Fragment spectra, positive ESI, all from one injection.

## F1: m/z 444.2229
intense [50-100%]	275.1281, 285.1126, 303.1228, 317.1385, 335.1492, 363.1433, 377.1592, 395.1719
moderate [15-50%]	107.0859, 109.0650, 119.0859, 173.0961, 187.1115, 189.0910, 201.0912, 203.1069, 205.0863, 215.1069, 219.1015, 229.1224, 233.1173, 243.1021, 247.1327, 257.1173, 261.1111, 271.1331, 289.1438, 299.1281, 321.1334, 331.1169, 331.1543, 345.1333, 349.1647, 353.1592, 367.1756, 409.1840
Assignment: Ion C21H34NO9+, likely [M+NH4]+ of C21H30O9; structure open. tR 8.5 min.
Peaks:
- 107.0859 = C8H11+
- 109.0650 = C7H9O+
- 119.0859 = C9H11+
- 173.0961 = C12H13O+
- 187.1115 = C13H15O+
- 189.0910 = C12H13O2+
- 201.0912 = C13H13O2+
- 203.1069 = C13H15O2+
- 205.0863 = C12H13O3+
- 215.1069 = C14H15O2+
- 219.1015 = C13H15O3+
- 229.1224 = C15H17O2+
- 233.1173 = C14H17O3+
- 243.1021 = C15H15O3+
- 247.1327 = C15H19O3+
- 299.1281 = C18H19O4+
- 317.1385 = C18H21O5+
- 331.1543 = C19H23O5+
- 335.1492 = C18H23O6+
- 345.1333 = C19H21O6+
- 349.1647 = C19H25O6+
- 367.1756 = C19H27O7+
- 395.1719 = C20H27O8+

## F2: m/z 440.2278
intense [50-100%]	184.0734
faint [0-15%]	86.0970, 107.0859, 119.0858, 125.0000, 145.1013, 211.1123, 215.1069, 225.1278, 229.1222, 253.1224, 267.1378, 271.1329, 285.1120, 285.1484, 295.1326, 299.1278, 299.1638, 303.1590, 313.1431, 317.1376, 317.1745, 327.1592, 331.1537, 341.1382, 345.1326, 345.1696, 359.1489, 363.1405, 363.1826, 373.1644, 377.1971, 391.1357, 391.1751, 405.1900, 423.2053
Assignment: Unknown. tR 8.6 min.

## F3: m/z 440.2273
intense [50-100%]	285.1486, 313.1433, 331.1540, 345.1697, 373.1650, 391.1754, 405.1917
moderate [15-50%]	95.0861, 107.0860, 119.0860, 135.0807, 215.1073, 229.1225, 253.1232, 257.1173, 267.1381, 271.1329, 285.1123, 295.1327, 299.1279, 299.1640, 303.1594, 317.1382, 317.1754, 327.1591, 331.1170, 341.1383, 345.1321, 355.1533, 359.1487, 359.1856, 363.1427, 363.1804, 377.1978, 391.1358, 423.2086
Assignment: Ion C22H34NO8+, likely [M+NH4]+ of C22H30O8; structure open. tR 8.4 min.
Peaks:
- 95.0861 = C7H11+
- 107.0860 = C8H11+
- 119.0860 = C9H11+
- 135.0807 = C9H11O+
- 215.1073 = C14H15O2+
- 229.1225 = C15H17O2+
- 303.1594 = C18H23O4+
- 317.1754 = C19H25O4+
- 327.1591 = C20H23O4+
- 331.1540 = C19H23O5+
- 345.1697 = C20H25O5+
- 359.1856 = C21H27O5+
- 363.1804 = C20H27O6+
- 373.1650 = C21H25O6+
- 377.1978 = C21H29O6+
- 391.1754 = C21H27O7+
- 405.1917 = C22H29O7+

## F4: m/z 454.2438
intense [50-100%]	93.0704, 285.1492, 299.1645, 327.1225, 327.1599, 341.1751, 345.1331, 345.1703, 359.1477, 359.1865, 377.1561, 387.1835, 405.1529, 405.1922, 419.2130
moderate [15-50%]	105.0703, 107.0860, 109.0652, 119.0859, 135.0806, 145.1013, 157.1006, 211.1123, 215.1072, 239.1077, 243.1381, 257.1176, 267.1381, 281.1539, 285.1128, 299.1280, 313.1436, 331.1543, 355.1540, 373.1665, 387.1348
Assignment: Ion C23H36NO8+, likely [M+NH4]+ of C23H32O8; structure open. tR 8.7 min.
Peaks:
- 93.0704 = C7H9+
- 105.0703 = C8H9+
- 107.0860 = C8H11+
- 109.0652 = C7H9O+
- 119.0859 = C9H11+
- 135.0806 = C9H11O+
- 145.1013 = C11H13+
- 211.1123 = C15H15O+
- 215.1072 = C14H15O2+
- 239.1077 = C16H15O2+
- 243.1381 = C16H19O2+
- 327.1599 = C20H23O4+
- 341.1751 = C21H25O4+
- 345.1703 = C20H25O5+
- 355.1540 = C21H23O5+
- 359.1865 = C21H27O5+
- 373.1665 = C21H25O6+
- 405.1922 = C22H29O7+

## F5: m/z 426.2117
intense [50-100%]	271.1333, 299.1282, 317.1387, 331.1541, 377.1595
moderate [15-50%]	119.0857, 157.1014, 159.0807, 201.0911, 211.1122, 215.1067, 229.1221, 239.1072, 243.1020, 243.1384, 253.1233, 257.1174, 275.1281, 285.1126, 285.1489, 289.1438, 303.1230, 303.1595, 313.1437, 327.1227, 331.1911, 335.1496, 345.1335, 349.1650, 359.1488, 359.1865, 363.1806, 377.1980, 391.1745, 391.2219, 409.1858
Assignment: Ion C21H32NO8+, likely [M+NH4]+ of C21H28O8; structure open. tR 8.4 min.
Peaks:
- 119.0857 = C9H11+
- 157.1014 = C12H13+
- 159.0807 = C11H11O+
- 201.0911 = C13H13O2+
- 211.1122 = C15H15O+
- 215.1067 = C14H15O2+
- 229.1221 = C15H17O2+
- 243.1384 = C16H19O2+
- 275.1281 = C16H19O4+
- 285.1489 = C18H21O3+
- 289.1438 = C17H21O4+
- 299.1282 = C18H19O4+
- 303.1595 = C18H23O4+
- 313.1437 = C19H21O4+
- 317.1387 = C18H21O5+
- 327.1227 = C19H19O5+
- 331.1541 = C19H23O5+
- 331.1911 = C20H27O4+
- 335.1496 = C18H23O6+
- 345.1335 = C19H21O6+
- 349.1650 = C19H25O6+
- 363.1806 = C20H27O6+
- 377.1595 = C20H25O7+
- 409.1858 = C21H29O8+

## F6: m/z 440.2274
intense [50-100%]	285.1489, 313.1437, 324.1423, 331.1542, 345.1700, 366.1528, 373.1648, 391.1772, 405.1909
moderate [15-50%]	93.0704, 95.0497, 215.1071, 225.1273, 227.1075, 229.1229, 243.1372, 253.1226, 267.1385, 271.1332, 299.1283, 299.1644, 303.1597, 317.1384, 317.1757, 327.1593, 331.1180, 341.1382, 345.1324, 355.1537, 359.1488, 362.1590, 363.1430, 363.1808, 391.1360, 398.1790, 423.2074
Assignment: Ion C22H34NO8+, likely [M+NH4]+ of C22H30O8; structure open. tR 8.5 min.
Peaks:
- 93.0704 = C7H9+
- 95.0497 = C6H7O+
- 215.1071 = C14H15O2+
- 225.1273 = C16H17O+
- 227.1075 = C15H15O2+
- 229.1229 = C15H17O2+
- 299.1644 = C19H23O3+
- 303.1597 = C18H23O4+
- 313.1437 = C19H21O4+
- 317.1757 = C19H25O4+
- 327.1593 = C20H23O4+
- 331.1542 = C19H23O5+
- 345.1700 = C20H25O5+
- 363.1808 = C20H27O6+
- 373.1648 = C21H25O6+
- 391.1772 = C21H27O7+
- 405.1909 = C22H29O7+

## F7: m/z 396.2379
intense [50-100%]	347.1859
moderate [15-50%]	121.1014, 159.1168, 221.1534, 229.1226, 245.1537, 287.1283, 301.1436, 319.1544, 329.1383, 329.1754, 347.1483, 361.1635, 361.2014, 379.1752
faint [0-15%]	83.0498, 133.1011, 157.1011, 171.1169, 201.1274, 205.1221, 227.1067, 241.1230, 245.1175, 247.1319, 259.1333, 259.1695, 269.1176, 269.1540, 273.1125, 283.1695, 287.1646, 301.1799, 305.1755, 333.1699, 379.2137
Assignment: Ion C21H34NO6+, likely [M+NH4]+ of C21H30O6; structure open. tR 8.6 min.
Peaks:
- 83.0498 = C5H7O+
- 121.1014 = C9H13+
- 133.1011 = C10H13+
- 157.1011 = C12H13+
- 159.1168 = C12H15+
- 171.1169 = C13H15+
- 201.1274 = C14H17O+
- 205.1221 = C13H17O2+
- 221.1534 = C14H21O2+
- 245.1537 = C16H21O2+
- 259.1695 = C17H23O2+
- 269.1540 = C18H21O2+
- 283.1695 = C19H23O2+
- 287.1646 = C18H23O3+
- 301.1436 = C18H21O4+
- 301.1799 = C19H25O3+
- 305.1755 = C18H25O4+
- 319.1544 = C18H23O5+
- 329.1754 = C20H25O4+
- 333.1699 = C19H25O5+
- 347.1859 = C20H27O5+
- 361.2014 = C21H29O5+
- 379.2137 = C21H31O6+

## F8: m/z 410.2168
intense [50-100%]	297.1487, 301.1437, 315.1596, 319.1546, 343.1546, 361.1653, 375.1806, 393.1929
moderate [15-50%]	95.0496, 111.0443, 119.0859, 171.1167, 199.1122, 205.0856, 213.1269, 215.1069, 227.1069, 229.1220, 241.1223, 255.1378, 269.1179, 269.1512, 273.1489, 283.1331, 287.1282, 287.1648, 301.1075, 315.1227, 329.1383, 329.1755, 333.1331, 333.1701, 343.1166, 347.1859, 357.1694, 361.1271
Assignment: Ion C21H32NO7+, likely [M+NH4]+ of C21H28O7; structure open. tR 8.5 min.
Peaks:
- 95.0496 = C6H7O+
- 111.0443 = C6H7O2+
- 119.0859 = C9H11+
- 171.1167 = C13H15+
- 199.1122 = C14H15O+
- 205.0856 = C12H13O3+
- 215.1069 = C14H15O2+
- 229.1220 = C15H17O2+
- 273.1489 = C17H21O3+
- 283.1331 = C18H19O3+
- 287.1648 = C18H23O3+
- 297.1487 = C19H21O3+
- 301.1437 = C18H21O4+
- 315.1227 = C18H19O5+
- 315.1596 = C19H23O4+
- 319.1546 = C18H23O5+
- 329.1755 = C20H25O4+
- 333.1701 = C19H25O5+
- 343.1546 = C20H23O5+
- 347.1859 = C20H27O5+
- 361.1653 = C20H25O6+
- 375.1806 = C21H27O6+
- 393.1929 = C21H29O7+

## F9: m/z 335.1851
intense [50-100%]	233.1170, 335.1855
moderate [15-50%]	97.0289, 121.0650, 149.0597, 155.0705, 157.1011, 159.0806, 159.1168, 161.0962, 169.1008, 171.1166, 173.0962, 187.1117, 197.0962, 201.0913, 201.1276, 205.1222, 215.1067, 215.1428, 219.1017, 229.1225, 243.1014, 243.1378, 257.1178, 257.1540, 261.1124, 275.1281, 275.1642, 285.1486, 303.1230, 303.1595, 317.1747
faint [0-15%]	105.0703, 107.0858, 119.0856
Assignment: The ion is C19H27O5+. tR 8.6 min.
Peaks:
- 97.0289 = C5H5O2+
- 105.0703 = C8H9+
- 107.0858 = C8H11+
- 119.0856 = C9H11+
- 121.0650 = C8H9O+
- 149.0597 = C9H9O2+
- 155.0705 = C8H11O3+
- 157.1011 = C12H13+
- 159.0806 = C11H11O+
- 159.1168 = C12H15+
- 161.0962 = C11H13O+
- 169.1008 = C13H13+
- 171.1166 = C13H15+
- 173.0962 = C12H13O+
- 187.1117 = C13H15O+
- 201.0913 = C13H13O2+
- 201.1276 = C14H17O+
- 205.1222 = C13H17O2+
- 215.1067 = C14H15O2+
- 215.1428 = C15H19O+
- 219.1017 = C13H15O3+
- 229.1225 = C15H17O2+
- 233.1170 = C14H17O3+
- 243.1378 = C16H19O2+
- 257.1178 = C16H17O3+
- 257.1540 = C17H21O2+
- 261.1124 = C15H17O4+
- 275.1281 = C16H19O4+
- 275.1642 = C17H23O3+
- 285.1486 = C18H21O3+
- 303.1595 = C18H23O4+
- 317.1747 = C19H25O4+
- 335.1855 = precursor

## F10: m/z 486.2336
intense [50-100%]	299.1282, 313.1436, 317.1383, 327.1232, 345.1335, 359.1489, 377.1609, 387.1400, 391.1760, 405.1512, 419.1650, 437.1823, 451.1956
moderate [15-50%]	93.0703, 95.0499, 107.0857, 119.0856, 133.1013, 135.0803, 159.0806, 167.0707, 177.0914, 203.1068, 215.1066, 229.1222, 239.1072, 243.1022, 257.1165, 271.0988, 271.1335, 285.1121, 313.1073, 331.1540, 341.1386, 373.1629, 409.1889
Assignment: Ion C23H36NO10+, likely [M+NH4]+ of C23H32O10; structure open. tR 8.5 min.
Peaks:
- 93.0703 = C7H9+
- 95.0499 = C6H7O+
- 107.0857 = C8H11+
- 119.0856 = C9H11+
- 133.1013 = C10H13+
- 135.0803 = C9H11O+
- 159.0806 = C11H11O+
- 167.0707 = C9H11O3+
- 177.0914 = C11H13O2+
- 203.1068 = C13H15O2+
- 215.1066 = C14H15O2+
- 229.1222 = C15H17O2+
- 239.1072 = C16H15O2+
- 243.1022 = C15H15O3+
- 341.1386 = C20H21O5+
- 359.1489 = C20H23O6+
- 377.1609 = C20H25O7+
- 391.1760 = C21H27O7+
- 437.1823 = C22H29O9+

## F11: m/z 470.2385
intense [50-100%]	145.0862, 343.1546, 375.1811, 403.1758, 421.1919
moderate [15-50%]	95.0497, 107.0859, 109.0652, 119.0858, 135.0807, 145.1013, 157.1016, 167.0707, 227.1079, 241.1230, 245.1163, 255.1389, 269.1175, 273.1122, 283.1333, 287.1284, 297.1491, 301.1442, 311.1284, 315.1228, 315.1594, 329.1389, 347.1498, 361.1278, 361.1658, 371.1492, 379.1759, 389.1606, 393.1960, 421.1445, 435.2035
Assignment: Ion C23H36NO9+, likely [M+NH4]+ of C23H32O9; structure open. tR 8.6 min.
Peaks:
- 95.0497 = C6H7O+
- 107.0859 = C8H11+
- 109.0652 = C7H9O+
- 119.0858 = C9H11+
- 135.0807 = C9H11O+
- 145.0862 = C7H13O3+
- 145.1013 = C11H13+
- 157.1016 = C12H13+
- 167.0707 = C9H11O3+
- 227.1079 = C15H15O2+
- 241.1230 = C16H17O2+
- 255.1389 = C17H19O2+
- 343.1546 = C20H23O5+
- 361.1658 = C20H25O6+
- 371.1492 = C21H23O6+
- 375.1811 = C21H27O6+
- 379.1759 = C20H27O7+
- 389.1606 = C21H25O7+
- 403.1758 = C22H27O7+
- 435.2035 = C23H31O8+

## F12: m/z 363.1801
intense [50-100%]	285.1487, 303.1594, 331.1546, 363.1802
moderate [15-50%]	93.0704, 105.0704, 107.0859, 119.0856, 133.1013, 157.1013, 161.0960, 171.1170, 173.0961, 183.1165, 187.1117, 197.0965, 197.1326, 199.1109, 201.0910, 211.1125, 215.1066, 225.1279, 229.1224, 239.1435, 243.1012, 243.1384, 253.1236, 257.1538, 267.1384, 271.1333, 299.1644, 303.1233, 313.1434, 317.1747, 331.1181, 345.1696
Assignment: The ion is C20H27O6+. tR 8.3 min.
Peaks:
- 93.0704 = C7H9+
- 105.0704 = C8H9+
- 107.0859 = C8H11+
- 119.0856 = C9H11+
- 133.1013 = C10H13+
- 157.1013 = C12H13+
- 161.0960 = C11H13O+
- 171.1170 = C13H15+
- 173.0961 = C12H13O+
- 183.1165 = C14H15+
- 187.1117 = C13H15O+
- 197.0965 = C14H13O+
- 197.1326 = C15H17+
- 201.0910 = C13H13O2+
- 211.1125 = C15H15O+
- 215.1066 = C14H15O2+
- 225.1279 = C16H17O+
- 229.1224 = C15H17O2+
- 239.1435 = C17H19O+
- 243.1384 = C16H19O2+
- 253.1236 = C17H17O2+
- 257.1538 = C17H21O2+
- 267.1384 = C18H19O2+
- 271.1333 = C17H19O3+
- 285.1487 = C18H21O3+
- 299.1644 = C19H23O3+
- 303.1233 = C17H19O5+
- 303.1594 = C18H23O4+
- 313.1434 = C19H21O4+
- 331.1546 = C19H23O5+
- 345.1696 = C20H25O5+
- 363.1802 = precursor

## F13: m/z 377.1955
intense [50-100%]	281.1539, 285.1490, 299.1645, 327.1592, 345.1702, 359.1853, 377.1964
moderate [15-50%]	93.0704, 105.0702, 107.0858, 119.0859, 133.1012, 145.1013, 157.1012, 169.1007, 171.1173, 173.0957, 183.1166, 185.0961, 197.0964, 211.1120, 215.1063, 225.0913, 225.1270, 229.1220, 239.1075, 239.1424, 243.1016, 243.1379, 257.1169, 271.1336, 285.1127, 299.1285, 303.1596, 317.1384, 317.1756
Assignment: The ion is C21H29O6+. May be an in-source fragment. tR 8.6 min.
Peaks:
- 93.0704 = C7H9+
- 105.0702 = C8H9+
- 107.0858 = C8H11+
- 119.0859 = C9H11+
- 133.1012 = C10H13+
- 145.1013 = C11H13+
- 157.1012 = C12H13+
- 169.1007 = C13H13+
- 171.1173 = C13H15+
- 173.0957 = C12H13O+
- 183.1166 = C14H15+
- 185.0961 = C13H13O+
- 197.0964 = C14H13O+
- 211.1120 = C15H15O+
- 215.1063 = C14H15O2+
- 243.1016 = C15H15O3+
- 243.1379 = C16H19O2+
- 271.1336 = C17H19O3+
- 281.1539 = C19H21O2+
- 285.1490 = C18H21O3+
- 299.1285 = C18H19O4+
- 299.1645 = C19H23O3+
- 303.1596 = C18H23O4+
- 317.1384 = C18H21O5+
- 317.1756 = C19H25O4+
- 327.1592 = C20H23O4+
- 345.1702 = C20H25O5+
- 359.1853 = C21H27O5+
- 377.1964 = precursor

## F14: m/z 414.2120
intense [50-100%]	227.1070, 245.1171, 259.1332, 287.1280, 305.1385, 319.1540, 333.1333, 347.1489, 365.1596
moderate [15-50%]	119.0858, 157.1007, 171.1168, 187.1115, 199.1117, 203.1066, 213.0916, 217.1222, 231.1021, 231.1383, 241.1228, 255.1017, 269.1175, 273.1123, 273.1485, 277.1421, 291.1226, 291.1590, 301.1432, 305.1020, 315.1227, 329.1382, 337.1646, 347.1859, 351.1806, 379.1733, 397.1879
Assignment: Ion C20H32NO8+, likely [M+NH4]+ of C20H28O8; structure open. tR 8.3 min.
Peaks:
- 119.0858 = C9H11+
- 157.1007 = C12H13+
- 171.1168 = C13H15+
- 187.1115 = C13H15O+
- 199.1117 = C14H15O+
- 203.1066 = C13H15O2+
- 213.0916 = C14H13O2+
- 217.1222 = C14H17O2+
- 227.1070 = C15H15O2+
- 231.1383 = C15H19O2+
- 269.1175 = C17H17O3+
- 273.1485 = C17H21O3+
- 287.1280 = C17H19O4+
- 291.1590 = C17H23O4+
- 305.1385 = C17H21O5+
- 315.1227 = C18H19O5+
- 319.1540 = C18H23O5+
- 333.1333 = C18H21O6+
- 337.1646 = C18H25O6+
- 347.1489 = C19H23O6+
- 351.1806 = C19H27O6+
- 365.1596 = C19H25O7+
- 397.1879 = C20H29O8+

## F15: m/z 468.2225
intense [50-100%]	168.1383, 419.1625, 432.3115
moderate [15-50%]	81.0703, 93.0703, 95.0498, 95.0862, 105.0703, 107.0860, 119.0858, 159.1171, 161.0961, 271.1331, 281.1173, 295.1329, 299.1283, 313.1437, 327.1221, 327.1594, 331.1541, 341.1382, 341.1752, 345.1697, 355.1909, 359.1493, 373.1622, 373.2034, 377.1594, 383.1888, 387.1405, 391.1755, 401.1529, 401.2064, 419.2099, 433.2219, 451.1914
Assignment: The ion is C23H34NO9+. tR 8.6 min.
Peaks:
- 81.0703 = C6H9+
- 93.0703 = C7H9+
- 95.0498 = C6H7O+
- 95.0862 = C7H11+
- 105.0703 = C8H9+
- 107.0860 = C8H11+
- 119.0858 = C9H11+
- 159.1171 = C12H15+
- 161.0961 = C11H13O+
- 168.1383 = C10H18NO+
- 271.1331 = C17H19O3+
- 327.1594 = C20H23O4+
- 331.1541 = C19H23O5+
- 341.1752 = C21H25O4+
- 345.1697 = C20H25O5+
- 355.1909 = C22H27O4+
- 359.1493 = C20H23O6+
- 391.1755 = C21H27O7+
- 401.2064 = C19H31NO8+•

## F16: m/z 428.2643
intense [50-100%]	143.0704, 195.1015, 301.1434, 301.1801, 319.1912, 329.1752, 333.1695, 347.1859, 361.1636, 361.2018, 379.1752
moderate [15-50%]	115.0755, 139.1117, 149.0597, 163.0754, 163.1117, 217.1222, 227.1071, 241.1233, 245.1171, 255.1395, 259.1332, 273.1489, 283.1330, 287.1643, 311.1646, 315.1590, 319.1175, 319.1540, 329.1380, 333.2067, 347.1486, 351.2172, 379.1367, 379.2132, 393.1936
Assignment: Ion C22H38NO7+, likely [M+NH4]+ of C22H34O7; structure open. tR 8.3 min.
Peaks:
- 115.0755 = C6H11O2+
- 139.1117 = C9H15O+
- 143.0704 = C7H11O3+
- 149.0597 = C9H9O2+
- 163.0754 = C10H11O2+
- 163.1117 = C11H15O+
- 195.1015 = C11H15O3+
- 217.1222 = C14H17O2+
- 227.1071 = C15H15O2+
- 301.1801 = C19H25O3+
- 311.1646 = C20H23O3+
- 319.1912 = C19H27O4+
- 329.1752 = C20H25O4+
- 333.2067 = C20H29O4+
- 347.1859 = C20H27O5+
- 351.2172 = C20H31O5+
- 361.2018 = C21H29O5+
- 379.2132 = C21H31O6+

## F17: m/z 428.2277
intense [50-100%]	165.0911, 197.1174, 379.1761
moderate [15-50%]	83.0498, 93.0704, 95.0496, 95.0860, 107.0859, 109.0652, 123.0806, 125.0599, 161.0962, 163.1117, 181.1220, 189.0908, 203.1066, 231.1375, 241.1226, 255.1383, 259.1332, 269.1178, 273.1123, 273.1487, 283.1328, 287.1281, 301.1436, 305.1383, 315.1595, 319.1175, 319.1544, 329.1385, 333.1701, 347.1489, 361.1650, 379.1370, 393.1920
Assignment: Ion C21H34NO8+, likely [M+NH4]+ of C21H30O8; structure open. tR 8.5 min.
Peaks:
- 83.0498 = C5H7O+
- 93.0704 = C7H9+
- 95.0496 = C6H7O+
- 95.0860 = C7H11+
- 107.0859 = C8H11+
- 109.0652 = C7H9O+
- 123.0806 = C8H11O+
- 125.0599 = C7H9O2+
- 161.0962 = C11H13O+
- 163.1117 = C11H15O+
- 165.0911 = C10H13O2+
- 181.1220 = C11H17O2+
- 189.0908 = C12H13O2+
- 197.1174 = C11H17O3+
- 203.1066 = C13H15O2+
- 283.1328 = C18H19O3+
- 301.1436 = C18H21O4+
- 315.1595 = C19H23O4+
- 319.1544 = C18H23O5+
- 329.1385 = C19H21O5+
- 333.1701 = C19H25O5+
- 347.1489 = C19H23O6+
- 361.1650 = C20H25O6+
- 379.1761 = C20H27O7+
- 393.1920 = C21H29O7+

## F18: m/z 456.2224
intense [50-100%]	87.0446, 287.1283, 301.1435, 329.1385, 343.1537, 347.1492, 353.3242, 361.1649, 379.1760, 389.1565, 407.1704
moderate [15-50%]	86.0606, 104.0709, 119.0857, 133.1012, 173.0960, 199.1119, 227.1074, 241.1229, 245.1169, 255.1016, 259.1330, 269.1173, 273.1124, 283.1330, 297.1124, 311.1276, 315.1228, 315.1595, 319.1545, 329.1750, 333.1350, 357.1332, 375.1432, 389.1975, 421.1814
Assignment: The ion is C22H34NO9+. tR 8.3 min.
Peaks:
- 87.0446 = C4H7O2+
- 119.0857 = C9H11+
- 133.1012 = C10H13+
- 173.0960 = C12H13O+
- 199.1119 = C14H15O+
- 227.1074 = C15H15O2+
- 241.1229 = C16H17O2+
- 259.1330 = C16H19O3+
- 315.1595 = C19H23O4+
- 319.1545 = C18H23O5+
- 329.1385 = C19H21O5+
- 329.1750 = C20H25O4+
- 347.1492 = C19H23O6+
- 361.1649 = C20H25O6+
- 379.1760 = C20H27O7+
- 407.1704 = C21H27O8+

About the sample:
Source given for the study: environmental samples
Acquired on: Q Exactive
Study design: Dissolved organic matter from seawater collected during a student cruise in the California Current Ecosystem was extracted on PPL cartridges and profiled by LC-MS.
Setting: California Current Ecosystem, open ocean
Material: seawater dissolved organic matter
Extract: solid-phase extraction, PPL cartridge
Study: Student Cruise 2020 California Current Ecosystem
Tags: DOM, Ocean, CCE
